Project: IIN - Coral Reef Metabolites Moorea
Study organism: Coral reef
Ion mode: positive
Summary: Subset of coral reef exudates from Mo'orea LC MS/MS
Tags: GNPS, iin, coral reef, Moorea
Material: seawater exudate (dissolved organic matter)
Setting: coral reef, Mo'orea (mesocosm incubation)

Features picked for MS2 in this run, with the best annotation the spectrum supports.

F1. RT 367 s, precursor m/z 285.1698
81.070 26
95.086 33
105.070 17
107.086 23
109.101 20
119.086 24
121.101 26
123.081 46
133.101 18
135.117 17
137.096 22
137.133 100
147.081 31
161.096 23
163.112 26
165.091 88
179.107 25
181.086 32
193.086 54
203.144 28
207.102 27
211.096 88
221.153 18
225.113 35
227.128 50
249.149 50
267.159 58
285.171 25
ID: Ion formula C15H25O5+; adduct and structure open.
Peaks: 81.070 C6H9+; 95.086 C7H11+; 105.070 C8H9+; 107.086 C8H11+; 109.101 C8H13+; 119.086 C9H11+; 121.101 C9H13+; 123.081 C8H11O+; 133.101 C10H13+; 135.117 C10H15+; 137.096 C9H13O+; 137.133 C10H17+; 147.081 C10H11O+; 163.112 C11H15O+; 165.091 C10H13O2+; 179.107 C11H15O2+; 181.086 C10H13O3+; 203.144 C14H19O+ loss of CH6O4; 207.102 C12H15O3+ loss of C3H10O2; 211.096 C11H15O4+ loss of C4H10O; 221.153 C14H21O2+ loss of CH2O2 + H2O; 225.113 C12H17O4+ loss of C3H8O; 227.128 C12H19O4+ loss of C3H6O; 249.149 C15H21O3+ loss of 2 H2O; 267.159 C15H23O4+ loss of H2O; 285.171 C15H25O5+ precursor

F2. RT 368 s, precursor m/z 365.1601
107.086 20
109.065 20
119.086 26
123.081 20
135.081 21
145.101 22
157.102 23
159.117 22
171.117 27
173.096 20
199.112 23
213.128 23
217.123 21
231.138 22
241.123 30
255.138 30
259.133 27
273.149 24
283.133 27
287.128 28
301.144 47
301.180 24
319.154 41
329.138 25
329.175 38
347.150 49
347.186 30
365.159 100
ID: Ion C19H25O7+, likely [M+H]+ of C19H24O7; structure open.
Peaks: 107.086 C8H11+; 109.065 C7H9O+; 119.086 C9H11+; 123.081 C8H11O+; 135.081 C9H11O+; 145.101 C11H13+; 157.102 C12H13+; 159.117 C12H15+; 171.117 C13H15+; 173.096 C12H13O+; 199.112 C14H15O+; 213.128 C15H17O+; 217.123 C14H17O2+; 231.138 C15H19O2+; 241.123 C16H17O2+; 255.138 C17H19O2+; 259.133 C16H19O3+; 273.149 C17H21O3+ loss of C2H4O4; 283.133 C18H19O3+ loss of CH6O4; 287.128 C17H19O4+ loss of C2H6O3; 301.144 C18H21O4+ loss of CH2O2 + H2O; 319.154 C18H23O5+ loss of CH2O2; 329.138 C19H21O5+ loss of 2 H2O; 347.150 C19H23O6+ loss of H2O; 365.159 C19H25O7+ precursor

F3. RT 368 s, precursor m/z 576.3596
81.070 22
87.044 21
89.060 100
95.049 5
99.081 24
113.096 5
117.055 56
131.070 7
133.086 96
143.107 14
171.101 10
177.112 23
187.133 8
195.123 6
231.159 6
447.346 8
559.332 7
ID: Ion C25H54NO13+, likely [M+NH4]+ of C25H50O13; structure open.
Peaks: 81.070 C6H9+; 87.044 C4H7O2+; 89.060 C4H9O2+; 95.049 C6H7O+; 99.081 C6H11O+; 113.096 C7H13O+; 117.055 C5H9O3+; 131.070 C6H11O3+; 133.086 C6H13O3+; 143.107 C8H15O2+; 171.101 C9H15O3+; 177.112 C8H17O4+; 187.133 C10H19O3+; 195.123 C8H19O5+; 231.159 C12H23O4+; 559.332 C25H51O13+ loss of NH3

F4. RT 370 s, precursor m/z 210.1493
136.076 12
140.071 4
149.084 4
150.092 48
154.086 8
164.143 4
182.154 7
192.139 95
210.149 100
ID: Ion C12H20NO2+, likely [M+H]+ of C12H19NO2; structure open.
Peaks: 136.076 C8H10NO+ loss of C4H10O; 140.071 C7H10NO2+ loss of C5H10; 150.092 C9H12NO+ loss of C3H8O; 154.086 C8H12NO2+ loss of C4H8; 164.143 C11H18N+ loss of CH2O2; 182.154 C11H20NO+ loss of CO; 192.139 C12H18NO+ loss of H2O; 210.149 C12H20NO2+ precursor

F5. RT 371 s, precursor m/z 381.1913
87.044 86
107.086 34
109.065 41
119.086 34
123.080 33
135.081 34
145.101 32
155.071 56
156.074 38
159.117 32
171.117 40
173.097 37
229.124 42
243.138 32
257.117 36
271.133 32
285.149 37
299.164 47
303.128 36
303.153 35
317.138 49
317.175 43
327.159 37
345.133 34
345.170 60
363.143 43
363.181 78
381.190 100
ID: Ion C20H29O7+, likely [M+H]+ of C20H28O7; structure open.
Peaks: 87.044 C4H7O2+; 107.086 C8H11+; 109.065 C7H9O+; 119.086 C9H11+; 123.080 C8H11O+; 135.081 C9H11O+; 145.101 C11H13+; 155.071 C8H11O3+; 159.117 C12H15+; 171.117 C13H15+; 173.097 C12H13O+; 229.124 C15H17O2+; 243.138 C16H19O2+; 271.133 C17H19O3+; 285.149 C18H21O3+ loss of C2H8O4; 299.164 C19H23O3+ loss of CH6O4; 317.138 C18H21O5+ loss of C2H8O2; 317.175 C19H25O4+ loss of CH2O2 + H2O; 327.159 C20H23O4+ loss of 3 H2O; 345.170 C20H25O5+ loss of 2 H2O; 363.181 C20H27O6+ loss of H2O; 381.190 C20H29O7+ precursor

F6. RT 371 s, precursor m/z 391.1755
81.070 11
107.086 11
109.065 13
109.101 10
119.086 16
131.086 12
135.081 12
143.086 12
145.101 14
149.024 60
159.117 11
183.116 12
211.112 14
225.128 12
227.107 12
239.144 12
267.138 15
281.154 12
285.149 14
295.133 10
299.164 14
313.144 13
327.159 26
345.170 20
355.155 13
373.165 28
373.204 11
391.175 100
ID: Ion formula C21H27O7+; adduct and structure open.
Peaks: 81.070 C6H9+; 107.086 C8H11+; 109.065 C7H9O+; 109.101 C8H13+; 119.086 C9H11+; 131.086 C10H11+; 135.081 C9H11O+; 143.086 C11H11+; 145.101 C11H13+; 149.024 C8H5O3+; 159.117 C12H15+; 211.112 C15H15O+; 225.128 C16H17O+; 227.107 C15H15O2+; 239.144 C17H19O+; 267.138 C18H19O2+; 281.154 C19H21O2+; 285.149 C18H21O3+; 295.133 C19H19O3+ loss of C2H8O4; 299.164 C19H23O3+ loss of C2H4O4; 313.144 C19H21O4+ loss of C2H6O3; 327.159 C20H23O4+ loss of CH2O2 + H2O; 345.170 C20H25O5+ loss of CH2O2; 355.155 C21H23O5+ loss of 2 H2O; 373.165 C21H25O6+ loss of H2O; 391.175 C21H27O7+ precursor

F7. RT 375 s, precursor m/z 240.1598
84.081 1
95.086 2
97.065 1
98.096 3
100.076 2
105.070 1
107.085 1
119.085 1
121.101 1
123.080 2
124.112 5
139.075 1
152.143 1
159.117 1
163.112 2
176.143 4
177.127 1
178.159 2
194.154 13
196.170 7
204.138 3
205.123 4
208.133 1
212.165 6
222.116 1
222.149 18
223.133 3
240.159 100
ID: Ion formula C13H22NO3+; adduct and structure open.
Peaks: 84.081 C5H10N+; 95.086 C7H11+; 98.096 C6H12N+; 100.076 C5H10NO+; 105.070 C8H9+; 107.085 C8H11+; 119.085 C9H11+; 121.101 C9H13+; 123.080 C8H11O+; 124.112 C8H14N+; 139.075 C8H11O2+; 152.143 C10H18N+ loss of C3H4O3; 159.117 C12H15+ loss of CH7NO3; 163.112 C11H15O+ loss of C2H7NO2; 176.143 C12H18N+ loss of CH2O2 + H2O; 177.127 C12H17O+ loss of CH5NO2; 178.159 C12H20N+ loss of CH2O3; 194.154 C12H20NO+ loss of CH2O2; 196.170 C12H22NO+ loss of CO2; 204.138 C13H18NO+ loss of 2 H2O; 205.123 C13H17O2+ loss of H2O + NH3; 208.133 C12H18NO2+ loss of CH4O; 212.165 C12H22NO2+ loss of CO; 222.149 C13H20NO2+ loss of H2O; 223.133 C13H19O3+ loss of NH3; 240.159 C13H22NO3+ precursor

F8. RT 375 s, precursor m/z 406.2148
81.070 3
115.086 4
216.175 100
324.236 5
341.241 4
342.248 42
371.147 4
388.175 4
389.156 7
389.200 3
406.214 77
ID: No annotation.
